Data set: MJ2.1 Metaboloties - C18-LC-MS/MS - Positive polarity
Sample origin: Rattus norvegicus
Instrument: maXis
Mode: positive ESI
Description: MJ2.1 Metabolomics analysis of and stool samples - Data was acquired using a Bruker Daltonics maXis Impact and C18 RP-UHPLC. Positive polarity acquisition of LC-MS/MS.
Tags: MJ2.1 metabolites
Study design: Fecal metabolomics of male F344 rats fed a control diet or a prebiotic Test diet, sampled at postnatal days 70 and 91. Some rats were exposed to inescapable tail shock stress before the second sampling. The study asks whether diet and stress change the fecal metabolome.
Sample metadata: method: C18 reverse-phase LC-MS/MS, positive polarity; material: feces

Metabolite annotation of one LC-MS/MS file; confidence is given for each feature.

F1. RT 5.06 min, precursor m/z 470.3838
peak(93.070, 139)[C7H9+]  peak(95.086, 369)[C7H11+]
peak(105.070, 155)[C8H9+]  peak(107.086, 258)[C8H11+]
peak(109.101, 375)[C8H13+]  peak(121.101, 309)[C9H13+]
peak(123.117, 144)[C9H15+]  peak(133.101, 145)[C10H13+]
peak(135.117, 261)[C10H15+]  peak(145.101, 232)[C11H13+]
peak(147.117, 153)[C11H15+]  peak(159.117, 296)[C12H15+]
peak(173.132, 125)[C13H17+]  peak(213.164, 157)[C16H21+]
peak(363.303, 160)  peak(381.316, 792)[C27H41O+ loss of H11NO4]
peak(399.325, 999)[C27H43O2+ loss of H9NO3]  peak(417.336, 153)[C27H45O3+ loss of 2 H2O + NH3]
Interpretation: Likely formula C27H48O5 ([M+NH4]+, ion C27H52NO5+). Likely class: Steroids and steroid derivatives. Estimated probability 0.97.
Ranked candidates for C27H48O5 [M+NH4]+: 5beta-Bufol, CC(CCCC(C)(O)CO)C1CCC2C3C(O)CC4CC(O)CCC4(C)C3CC(O)C12C 0.09; 5alpha-cholestan-3beta,6alpha,8beta,15alpha,24S-triol, CC(C)C(O)CCC(C)C1CC(O)C2C1(C)CCC1C3(C)CCC(O)CC3C(O)CC12O 0.06; none of these 0.85

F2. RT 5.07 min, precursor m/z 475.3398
peak(69.070, 86)[C5H9+]  peak(81.070, 322)[C6H9+]
peak(93.070, 95)[C7H9+]  peak(95.086, 295)[C7H11+]
peak(105.070, 122)[C8H9+]  peak(107.085, 232)[C8H11+]
peak(109.101, 297)[C8H13+]  peak(119.085, 188)[C9H11+]
peak(121.101, 280)[C9H13+]  peak(123.117, 218)[C9H15+]
peak(133.101, 203)[C10H13+]  peak(135.116, 85)[C10H15+]
peak(145.101, 215)[C11H13+]  peak(147.117, 104)[C11H15+]
peak(149.096, 999)[C10H13O+]  peak(159.117, 210)[C12H15+]
peak(173.133, 238)[C13H17+]  peak(475.339, 352)[C27H48NaO5+ precursor]
Interpretation: Likely formula C27H48O5 ([M+Na]+, ion C27H48NaO5+). Likely class: Steroids and steroid derivatives. Another ion of the same compound would help confirm this. Estimated probability 0.91.

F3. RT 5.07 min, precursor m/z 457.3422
peak(109.076, 53)[C6H9N2+]  peak(123.092, 47)[C7H11N2+]
peak(149.096, 30)  peak(439.332, 999)[C28H43N2O2+ loss of H2O]
peak(440.335, 162)  peak(457.342, 235)[C28H45N2O3+ precursor]
Interpretation: Likely formula C28H44N2O3 ([M+H]+, ion C28H45N2O3+). Estimated probability 0.91.

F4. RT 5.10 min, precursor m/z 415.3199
peak(81.070, 491)[C6H9+]  peak(95.085, 448)[C7H11+]
peak(107.085, 289)[C8H11+]  peak(109.101, 386)[C8H13+]
peak(119.085, 262)[C9H11+]  peak(121.101, 362)[C9H13+]
peak(133.101, 330)[C10H13+]  peak(135.117, 392)[C10H15+]
peak(145.101, 259)[C11H13+]  peak(147.117, 415)[C11H15+]
peak(159.117, 335)[C12H15+]  peak(161.132, 374)[C12H17+]
peak(201.127, 211)[C14H17O+]  peak(201.164, 234)[C15H21+]
peak(213.164, 247)[C16H21+]  peak(255.210, 376)[C19H27+]
peak(357.279, 714)[C24H37O2+ loss of C3H6O]  peak(397.311, 999)[C27H41O2+ loss of H2O]
Interpretation: The ion is C27H43O3+. Likely class: Steroids and steroid derivatives. Estimated probability 1.00.

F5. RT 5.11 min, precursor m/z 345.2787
peak(81.070, 160)[C6H9+]  peak(83.086, 50)[C6H11+]
peak(95.086, 69)[C7H11+]  peak(119.016, 331)
peak(119.086, 54)[C9H11+]  peak(147.116, 61)[C11H15+]
peak(159.117, 178)[C12H15+]  peak(161.132, 73)[C12H17+]
peak(173.132, 86)[C13H17+]  peak(180.100, 63)
peak(202.084, 92)  peak(255.210, 999)[C19H27+ loss of C4H10O2]
peak(256.215, 78)  peak(273.221, 364)[C19H29O+ loss of C4H8O]
peak(309.257, 47)[C23H33+ loss of 2 H2O]  peak(321.059, 47)
peak(327.268, 83)[C23H35O+ loss of H2O]  peak(345.279, 278)[C23H37O2+ precursor]
Interpretation: The ion is C23H37O2+. Likely class: Steroids and steroid derivatives. Estimated probability 1.00.
Ranked candidates for C23H36O2 [M+H]+: CC(=O)C(C)C1CCC2C3CC=C4CC(O)CCC4(C)C3CCC12C 0.41; CC(C1CO1)C1CCC2C3CC=C4CC(O)CCC4(C)C3CCC12C 0.07; CC(=O)C(C)C1CCC2C3CCC4C(CCC5(O)CC45)C3CCC12C 0.05; CC1C2=CCC3C(CCC4(C)C(OC5CC5)CCC34)C2(C)CCC1O 0.04; CC1(OC2CCC3C4CC=C5CC(O)CCC5(C)C4CCC23C)CC1 0.04; none of these 0.39

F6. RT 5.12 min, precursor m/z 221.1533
peak(81.070, 196)[C6H9+]  peak(85.065, 100)[C5H9O+]
peak(93.070, 181)[C7H9+]  peak(95.086, 108)[C7H11+]
peak(105.070, 170)[C8H9+]  peak(107.085, 442)[C8H11+]
peak(119.085, 183)[C9H11+]  peak(121.101, 86)[C9H13+]
peak(127.075, 93)[C7H11O2+ loss of C7H10]  peak(133.101, 112)[C10H13+ loss of C4H8O2]
peak(143.085, 89)[C11H11+ loss of C3H10O2]  peak(159.117, 193)[C12H15+ loss of C2H6O2]
peak(161.132, 999)[C12H17+ loss of C2H4O2]  peak(165.091, 108)[C10H13O2+ loss of C4H8]
peak(175.148, 125)[C13H19+ loss of CH2O2]  peak(185.132, 223)[C14H17+ loss of 2 H2O]
peak(203.143, 320)[C14H19O+ loss of H2O]  peak(221.154, 479)[C14H21O2+ precursor]
Interpretation: Likely formula C14H20O2 ([M+H]+, ion C14H21O2+). Estimated probability 0.86.

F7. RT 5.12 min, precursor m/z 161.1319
peak(55.055, 32)[C4H7+]  peak(67.055, 93)[C5H7+ loss of C7H10]
peak(69.070, 54)[C5H9+ loss of C7H8]  peak(79.054, 79)[C6H7+ loss of C6H10]
peak(81.070, 260)[C6H9+ loss of C6H8]  peak(84.960, 29)
peak(91.054, 257)[C7H7+ loss of C5H10]  peak(93.070, 158)[C7H9+ loss of C5H8]
peak(95.085, 105)[C7H11+ loss of C5H6]  peak(105.070, 644)[C8H9+ loss of C4H8]
peak(106.073, 22)  peak(107.086, 65)[C8H11+ loss of C4H6]
peak(117.070, 24)  peak(119.085, 590)[C9H11+ loss of C3H6]
peak(133.101, 404)[C10H13+ loss of C2H4]  peak(134.105, 22)
peak(159.117, 20)  peak(161.132, 999)[C12H17+ precursor]
Interpretation: The ion is C12H17+. Estimated probability 0.99.

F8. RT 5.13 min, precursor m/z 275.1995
peak(81.070, 195)[C6H9+]  peak(93.070, 189)[C7H9+]
peak(95.085, 325)[C7H11+]  peak(105.070, 158)[C8H9+]
peak(107.085, 229)[C8H11+]  peak(109.101, 152)[C8H13+]
peak(119.085, 221)[C9H11+]  peak(121.101, 195)[C9H13+]
peak(133.101, 350)[C10H13+]  peak(135.117, 368)[C10H15+]
peak(147.117, 264)[C11H15+]  peak(161.132, 276)[C12H17+]
peak(175.148, 166)[C13H19+]  peak(179.107, 185)[C11H15O2+ loss of C7H12]
peak(215.179, 150)[C16H23+ loss of C2H4O2]  peak(239.179, 175)[C18H23+ loss of 2 H2O]
peak(257.190, 171)[C18H25O+ loss of H2O]  peak(275.200, 999)[C18H27O2+ precursor]
Interpretation: The ion is C18H27O2+. Estimated probability 1.00.

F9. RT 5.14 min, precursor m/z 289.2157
peak(81.070, 152)[C6H9+]  peak(93.070, 134)[C7H9+]
peak(95.085, 317)[C7H11+]  peak(105.070, 78)[C8H9+]
peak(107.085, 225)[C8H11+]  peak(109.101, 188)[C8H13+]
peak(119.085, 107)[C9H11+]  peak(121.101, 228)[C9H13+]
peak(133.101, 148)[C10H13+]  peak(135.117, 117)[C10H15+]
peak(147.117, 250)[C11H15+]  peak(149.132, 186)[C11H17+]
peak(161.132, 142)[C12H17+]  peak(175.148, 117)[C13H19+]
peak(181.122, 90)[C11H17O2+]  peak(189.164, 86)[C14H21+]
peak(193.122, 105)[C12H17O2+ loss of C7H12]  peak(289.216, 999)[C19H29O2+ precursor]
Interpretation: The ion is C19H29O2+. Estimated probability 1.00.

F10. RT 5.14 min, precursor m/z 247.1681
peak(55.055, 117)[C4H7+]  peak(81.070, 208)[C6H9+]
peak(95.085, 186)[C7H11+]  peak(101.060, 113)[C5H9O2+]
peak(105.070, 383)[C8H9+]  peak(119.086, 419)[C9H11+]
peak(124.087, 138)  peak(131.085, 106)[C10H11+]
peak(133.101, 284)[C10H13+]  peak(145.101, 182)[C11H13+]
peak(147.117, 367)[C11H15+]  peak(159.117, 139)[C12H15+ loss of C4H8O2]
peak(169.101, 171)[C13H13+ loss of C3H10O2]  peak(185.132, 114)[C14H17+ loss of C2H6O2]
peak(187.148, 512)[C14H19+ loss of C2H4O2]  peak(211.148, 353)[C16H19+ loss of 2 H2O]
peak(229.158, 198)[C16H21O+ loss of H2O]  peak(247.169, 999)[C16H23O2+ precursor]
Interpretation: The ion is C16H23O2+. Estimated probability 1.00.

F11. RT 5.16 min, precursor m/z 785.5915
peak(81.070, 277)[C6H9+]  peak(95.085, 67)[C7H11+]
peak(107.085, 58)[C8H11+]  peak(109.101, 53)[C8H13+]
peak(121.101, 67)[C9H13+]  peak(133.101, 57)[C10H13+]
peak(135.117, 172)[C10H15+]  peak(147.117, 82)[C11H15+]
peak(149.133, 80)[C11H17+]  peak(161.132, 230)[C12H17+]
peak(175.148, 103)[C13H19+]  peak(189.164, 65)[C14H21+]
peak(215.180, 72)[C16H23+]  peak(221.154, 99)[C14H21O2+]
peak(247.169, 53)[C16H23O2+]  peak(339.268, 67)[C24H35O+]
peak(357.279, 999)[C24H37O2+]  peak(358.282, 107)
Interpretation: The ion is C48H81O8+. Likely class: Steroids and steroid derivatives. Estimated probability 1.00.
Ranked candidates for C24H40O4 [2M+H]+: Hyodeoxycholic acid, CC(CCC(=O)O)C1CCC2C3CC(O)C4CC(O)CCC4(C)C3CCC12C 0.30; ChenoDeoxyCholic acid, CC(CCC(=O)O)C1CCC2C3C(O)CC4CC(O)CCC4(C)C3CCC12C 0.12; CC(CCC(=O)O)C1CCC2C3CCC4CC(O)CCC4(C)C3C(O)CC12C 0.04; none of these 0.54

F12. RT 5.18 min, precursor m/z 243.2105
peak(81.070, 175)[C6H9+]  peak(93.070, 79)[C7H9+]
peak(95.085, 208)[C7H11+]  peak(105.070, 28)[C8H9+]
peak(107.085, 96)[C8H11+]  peak(109.101, 84)[C8H13+]
peak(119.086, 72)[C9H11+]  peak(121.101, 67)[C9H13+]
peak(131.086, 36)[C10H11+]  peak(133.101, 87)[C10H13+]
peak(135.117, 101)[C10H15+]  peak(147.116, 189)[C11H15+ loss of C7H12]
peak(149.132, 73)[C11H17+ loss of C7H10]  peak(159.117, 67)[C12H15+ loss of C6H12]
peak(161.133, 90)[C12H17+ loss of C6H10]  peak(187.148, 115)[C14H19+ loss of C4H8]
peak(201.164, 39)[C15H21+ loss of C3H6]  peak(243.210, 999)[C18H27+ precursor]
Interpretation: The ion is C18H27+. Estimated probability 1.00.

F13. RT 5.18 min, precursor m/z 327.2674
peak(95.085, 80)[C7H11+]  peak(98.984, 204)
peak(105.070, 67)[C8H9+]  peak(107.085, 169)[C8H11+]
peak(119.085, 77)[C9H11+]  peak(121.101, 78)[C9H13+]
peak(145.101, 103)[C11H13+]  peak(147.117, 159)[C11H15+]
peak(149.133, 139)[C11H17+]  peak(159.117, 96)[C12H15+]
peak(161.133, 155)[C12H17+]  peak(199.148, 68)[C15H19+]
peak(201.164, 174)[C15H21+]  peak(213.164, 75)[C16H21+]
peak(215.180, 999)[C16H23+]  peak(216.182, 76)
peak(309.257, 343)[C23H33+ loss of H2O]  peak(327.268, 964)[C23H35O+ precursor]
Interpretation: The ion is C23H35O+. Estimated probability 0.91.

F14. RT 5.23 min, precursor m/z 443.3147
peak(81.070, 219)[C6H9+]  peak(83.086, 84)[C6H11+]
peak(93.070, 85)[C7H9+]  peak(95.085, 368)[C7H11+]
peak(107.085, 251)[C8H11+]  peak(109.065, 83)[C7H9O+]
peak(109.101, 311)[C8H13+]  peak(119.085, 147)[C9H11+]
peak(121.101, 234)[C9H13+]  peak(133.101, 202)[C10H13+]
peak(145.101, 89)[C11H13+]  peak(147.117, 237)[C11H15+]
peak(149.096, 999)[C10H13O+]  peak(149.132, 178)[C11H17+]
peak(159.116, 154)[C12H15+]  peak(161.133, 139)[C12H17+]
peak(201.164, 145)[C15H21+]  peak(425.305, 172)[C28H41O3+ loss of H2O]
Interpretation: Likely formula C28H42O4 ([M+H]+, ion C28H43O4+). Estimated probability 0.90.
Ranked candidates for C28H42O4 [M+H]+: Ilekudinnol B, C=C1C(O)C(O)CC2(C)C1CCC1C3CCC4(C(=O)O)CCC(C)C(C)C4C3=CCC12C 0.11; Triptocalline A, CC1=C2CCC3C(C)(CCC4(C)C5CC(C)C(=O)C(O)C5(C)CCC34C)C2CC(O)C1=O 0.03; none of these 0.86

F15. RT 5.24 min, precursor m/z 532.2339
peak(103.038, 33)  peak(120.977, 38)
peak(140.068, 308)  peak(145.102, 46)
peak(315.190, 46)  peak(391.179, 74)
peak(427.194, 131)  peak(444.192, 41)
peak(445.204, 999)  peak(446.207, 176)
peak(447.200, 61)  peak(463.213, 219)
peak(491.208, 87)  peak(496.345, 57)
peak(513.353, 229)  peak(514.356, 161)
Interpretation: Unassigned.

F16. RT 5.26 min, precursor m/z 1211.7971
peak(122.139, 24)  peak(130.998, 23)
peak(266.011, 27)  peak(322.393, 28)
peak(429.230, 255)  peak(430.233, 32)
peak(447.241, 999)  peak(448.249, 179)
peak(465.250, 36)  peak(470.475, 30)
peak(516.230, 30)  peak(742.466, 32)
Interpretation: No confident match or formula.

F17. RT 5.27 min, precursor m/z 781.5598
peak(81.070, 37)  peak(105.070, 84)[C8H9+]
peak(133.101, 69)[C10H13+]  peak(145.101, 59)[C11H13+]
peak(147.117, 41)[C11H15+]  peak(159.117, 230)[C12H15+]
peak(161.132, 60)[C12H17+]  peak(173.132, 60)[C13H17+]
peak(199.148, 54)[C15H19+]  peak(213.163, 48)[C16H21+]
peak(319.241, 51)[C24H31+]  peak(337.252, 105)[C24H33O+]
peak(355.263, 679)[C24H35O2+]  peak(356.266, 80)
peak(373.274, 999)[C24H37O3+]  peak(374.277, 113)
peak(391.284, 559)[C24H39O4+]  peak(392.287, 57)
Interpretation: The ion is C48H77O8+. Likely class: Steroids and steroid derivatives. Estimated probability 0.98.

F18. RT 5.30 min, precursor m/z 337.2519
peak(81.070, 96)[C6H9+]  peak(95.085, 57)[C7H11+]
peak(107.086, 71)[C8H11+]  peak(109.101, 67)[C8H13+]
peak(119.085, 55)[C9H11+]  peak(121.101, 72)[C9H13+]
peak(145.101, 74)[C11H13+]  peak(157.101, 55)[C12H13+]
peak(159.117, 141)[C12H15+]  peak(161.133, 51)[C12H17+]
peak(173.132, 56)[C13H17+]  peak(211.149, 53)[C16H19+]
peak(213.164, 90)[C16H21+]  peak(223.148, 62)[C17H19+]
peak(227.144, 54)[C16H19O+]  peak(279.210, 156)[C21H27+ loss of C3H6O]
peak(319.242, 217)[C24H31+ loss of H2O]  peak(337.254, 999)[C24H33O+ precursor]
Interpretation: Best ion formula, uncertain: C24H33O+. Estimated probability 0.80.

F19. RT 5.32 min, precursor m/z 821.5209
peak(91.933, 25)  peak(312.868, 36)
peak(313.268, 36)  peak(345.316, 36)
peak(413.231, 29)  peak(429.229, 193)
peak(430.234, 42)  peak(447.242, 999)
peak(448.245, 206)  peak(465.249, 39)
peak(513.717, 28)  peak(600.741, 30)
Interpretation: Unknown.

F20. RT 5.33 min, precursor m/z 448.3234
peak(75.027, 999)[C3H7S+]  peak(81.070, 136)[C6H9+]
peak(92.053, 264)[C3H10NS+]  peak(95.086, 104)[C7H11+]
peak(107.086, 93)[C8H11+]  peak(109.101, 87)[C8H13+]
peak(133.101, 85)[C10H13+]  peak(159.116, 89)[C12H15+]
peak(161.133, 109)[C12H17+]  peak(174.095, 89)[C8H16NOS+]
peak(175.112, 84)[C12H15O+]  peak(175.148, 114)[C13H19+]
peak(201.165, 87)  peak(321.258, 112)[C24H33+]
peak(339.267, 102)[C24H35O+]  peak(429.339, 109)
peak(430.310, 369)  peak(448.323, 147)[C27H46NO2S+ precursor]
Interpretation: The ion is C27H46NO2S+. Another ion of the same compound would help confirm this. Estimated probability 0.97.

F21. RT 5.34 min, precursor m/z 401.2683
peak(81.070, 108)[C6H9+]  peak(93.070, 91)[C7H9+]
peak(95.085, 264)[C7H11+]  peak(107.085, 121)[C8H11+]
peak(109.101, 131)[C8H13+]  peak(121.101, 95)[C9H13+]
peak(133.101, 99)[C10H13+]  peak(149.095, 89)[C10H13O+]
peak(149.133, 108)[C11H17+]  peak(157.100, 82)[C12H13+]
peak(161.133, 94)[C12H17+]  peak(337.253, 117)[C24H33O+ loss of CH2O2 + H2O]
peak(355.264, 301)[C24H35O2+ loss of CH2O2]  peak(365.249, 199)[C25H33O2+ loss of 2 H2O]
peak(383.257, 999)[C25H35O3+ loss of H2O]  peak(383.331, 89)
peak(384.261, 117)  peak(401.269, 200)[C25H37O4+ precursor]
Interpretation: The ion is C25H37O4+. Estimated probability 0.99.

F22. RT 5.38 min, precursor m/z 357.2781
peak(81.070, 968)[C6H9+]  peak(95.085, 958)[C7H11+]
peak(107.085, 663)[C8H11+]  peak(109.101, 853)[C8H13+]
peak(119.086, 548)[C9H11+]  peak(121.101, 761)[C9H13+]
peak(122.105, 550)  peak(133.101, 551)[C10H13+]
peak(135.117, 999)[C10H15+]  peak(136.120, 771)
peak(147.117, 798)[C11H15+]  peak(148.120, 723)
peak(149.133, 569)[C11H17+]  peak(161.133, 705)[C12H17+]
peak(162.136, 767)  peak(216.183, 740)
peak(248.173, 533)  peak(262.188, 629)
Interpretation: The ion is C24H37O2+. Likely class: Steroids and steroid derivatives. Estimated probability 0.96.

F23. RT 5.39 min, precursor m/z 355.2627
peak(81.070, 70)[C6H9+]  peak(95.085, 61)[C7H11+]
peak(107.085, 83)[C8H11+]  peak(109.101, 64)[C8H13+]
peak(121.101, 61)[C9H13+]  peak(145.101, 593)[C11H13+]
peak(147.117, 84)[C11H15+]  peak(149.133, 249)[C11H17+]
peak(159.117, 75)[C12H15+]  peak(199.148, 110)[C15H19+]
peak(201.164, 63)[C15H21+]  peak(213.164, 80)[C16H21+]
peak(215.180, 73)[C16H23+]  peak(245.154, 69)[C16H21O2+]
peak(309.257, 999)[C23H33+ loss of CH2O2]  peak(310.260, 141)
peak(337.252, 157)[C24H33O+ loss of H2O]  peak(355.263, 754)[C24H35O2+ precursor]
Interpretation: The ion is C24H35O2+. Likely class: Steroids and steroid derivatives. Estimated probability 1.00.

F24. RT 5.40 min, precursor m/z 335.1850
peak(95.085, 105)[C7H11+]  peak(107.085, 101)[C8H11+]
peak(109.101, 57)[C8H13+]  peak(121.101, 49)[C9H13+]
peak(123.080, 42)[C8H11O+]  peak(133.101, 42)[C10H13+]
peak(165.091, 999)[C10H13O2+]  peak(177.091, 124)[C11H13O2+]
peak(191.107, 54)[C12H15O2+]  peak(203.107, 187)[C13H15O2+]
peak(205.086, 44)[C12H13O3+]  peak(215.143, 150)[C15H19O+]
peak(228.115, 117)[C15H16O2+•]  peak(243.138, 564)[C16H19O2+ loss of C3H8O3]
peak(261.148, 550)[C16H21O3+ loss of C3H6O2]  peak(299.165, 52)[C19H23O3+ loss of 2 H2O]
peak(299.235, 48)  peak(317.173, 148)
Interpretation: The ion is C19H27O5+. Likely class: Benzopyrans. Estimated probability 0.99.

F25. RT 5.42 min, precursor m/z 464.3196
peak(75.027, 999)[C3H7S+]  peak(81.070, 95)[C6H9+]
peak(92.053, 307)[C3H10NS+]  peak(95.086, 150)[C7H11+]
peak(107.086, 129)[C8H11+]  peak(109.101, 96)[C8H13+]
peak(121.101, 92)[C9H13+]  peak(147.117, 97)[C11H15+]
peak(149.096, 231)[C10H13O+]  peak(159.117, 82)[C12H15+]
peak(189.128, 92)[C13H17O+]  peak(215.180, 272)[C16H23+]
peak(309.256, 115)[C23H33+]  peak(327.268, 305)[C23H35O+]
peak(337.252, 85)[C24H33O+]  peak(355.263, 125)[C24H35O2+]
peak(429.337, 79)  peak(464.319, 614)[C27H46NO3S+ precursor]
Interpretation: Best ion formula, uncertain: C27H46NO3S+. Estimated probability 0.72.

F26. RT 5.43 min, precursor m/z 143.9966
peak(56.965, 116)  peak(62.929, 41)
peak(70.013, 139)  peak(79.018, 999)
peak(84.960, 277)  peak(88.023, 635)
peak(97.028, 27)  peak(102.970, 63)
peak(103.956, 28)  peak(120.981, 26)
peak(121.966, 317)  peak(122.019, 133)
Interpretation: No annotation.

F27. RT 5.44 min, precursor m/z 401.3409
peak(81.070, 473)[C6H9+]  peak(95.085, 547)[C7H11+]
peak(107.085, 406)[C8H11+]  peak(109.101, 320)[C8H13+]
peak(119.086, 249)[C9H11+]  peak(121.101, 249)[C9H13+]
peak(133.101, 339)[C10H13+]  peak(145.101, 415)[C11H13+]
peak(147.117, 338)[C11H15+]  peak(149.096, 328)[C10H13O+]
peak(149.132, 269)[C11H17+]  peak(159.117, 356)[C12H15+]
peak(161.132, 321)[C12H17+]  peak(165.091, 999)[C10H13O2+]
peak(275.237, 243)[C19H31O+]  peak(289.252, 243)[C20H33O+]
peak(383.332, 613)[C27H43O+ loss of H2O]  peak(401.343, 703)[C27H45O2+ precursor]
Interpretation: The ion is C27H45O2+. Estimated probability 1.00.

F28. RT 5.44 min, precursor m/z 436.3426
peak(69.070, 293)[C5H9+]  peak(81.070, 262)[C6H9+]
peak(93.070, 749)[C7H9+]  peak(95.086, 926)[C7H11+]
peak(105.070, 273)[C8H9+]  peak(107.086, 276)[C8H11+]
peak(109.101, 344)[C8H13+]  peak(119.085, 225)[C9H11+]
peak(121.101, 999)[C9H13+]  peak(123.080, 174)[C8H11O+]
peak(123.117, 179)[C9H15+]  peak(133.101, 291)[C10H13+]
peak(139.112, 927)[C9H15O+]  peak(149.097, 182)[C10H13O+]
peak(159.117, 201)[C12H15+]  peak(165.091, 661)[C10H13O2+]
peak(208.061, 181)  peak(401.228, 232)
Interpretation: The ion is C26H46NO4+. Estimated probability 0.92.
Ranked candidates for C26H42O4 [M+NH4]+: Maxacalcitol, C=C1C(=CC=C2CCCC3(C)C2CCC3C(C)OCCC(C)(C)O)CC(O)CC1O 0.36; none of these 0.64

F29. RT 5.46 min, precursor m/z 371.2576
peak(105.070, 103)[C8H9+]  peak(107.085, 84)[C8H11+]
peak(119.085, 93)[C9H11+]  peak(145.101, 382)[C11H13+]
peak(147.117, 999)[C11H15+]  peak(159.117, 108)[C12H15+]
peak(161.132, 122)[C12H17+]  peak(165.127, 98)[C11H17O+]
peak(197.132, 90)[C15H17+]  peak(199.148, 149)[C15H19+]
peak(211.148, 113)[C16H19+]  peak(213.164, 105)[C16H21+]
peak(307.241, 177)[C23H31+ loss of CH2O2 + H2O]  peak(325.252, 920)[C23H33O+ loss of CH2O2]
peak(326.255, 95)  peak(335.237, 132)[C24H31O+ loss of 2 H2O]
peak(353.247, 188)[C24H33O2+ loss of H2O]  peak(371.258, 279)[C24H35O3+ precursor]
Interpretation: The ion is C24H35O3+. Likely class: Steroids and steroid derivatives. Estimated probability 1.00.
